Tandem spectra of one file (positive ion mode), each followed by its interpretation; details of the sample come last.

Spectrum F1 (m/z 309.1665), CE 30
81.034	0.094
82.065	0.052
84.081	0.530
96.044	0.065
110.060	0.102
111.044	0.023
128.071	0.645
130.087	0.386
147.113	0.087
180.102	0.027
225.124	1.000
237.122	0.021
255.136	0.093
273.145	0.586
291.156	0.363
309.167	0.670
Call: fructosyl-lysine, C12H24N2O7, [M+H]+, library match (level 2). SMILES NC(CCCCNCC(=O)C(O)C(O)C(O)CO)C(=O)O Regioisomers cannot be ruled out by MS2. Class: Organic acids and derivatives / Carboxylic acids and derivatives. Eluted at 10.1 min.
Peak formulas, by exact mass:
  309.167 = C12H25N2O7+ precursor
  291.156 = C12H23N2O6+ (loss of H2O)
  273.145 = C12H21N2O5+ (loss of 2 H2O)
  225.124 = C11H17N2O3+ (loss of CH8O4)
  180.102 = C10H14NO2+ (loss of C2H11NO5)
  147.113 = C6H15N2O2+ (piece *NCCCCC(N)C(=O)O)
  130.087 = C6H12NO2+ (piece *CCCCC(N)C(=O)O)
  128.071 = C6H10NO2+ (loss of C6H15NO5)
  111.044 = C6H7O2+ (loss of C6H18N2O5)
  110.060 = C6H8NO+ (loss of C6H17NO6)
  96.044 = C5H6NO+
  84.081 = C5H10N+
  82.065 = C5H8N+
  81.034 = C5H5O+

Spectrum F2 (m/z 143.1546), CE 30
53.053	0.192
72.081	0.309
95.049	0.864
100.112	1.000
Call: Composition C8H19N2+; not identified further. Confidence 0.99. Eluted at 10.1 min.
Peak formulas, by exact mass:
  100.112 = C6H14N+ (loss of C2H5N)
  72.081 = C4H10N+ (loss of C4H9N)

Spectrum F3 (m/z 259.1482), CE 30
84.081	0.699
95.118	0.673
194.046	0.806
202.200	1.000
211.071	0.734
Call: No confident match or formula. Eluted at 10.1 min.

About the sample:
Organism or sample type: Homo sapiens
Acquired on: Thermo Q Exactive Plus Orbitrap
Sample metadata: method: HILIC, positive mode; time: time point 5; material: jejunum lumen supernatant; factor: Time point 5
Dataset: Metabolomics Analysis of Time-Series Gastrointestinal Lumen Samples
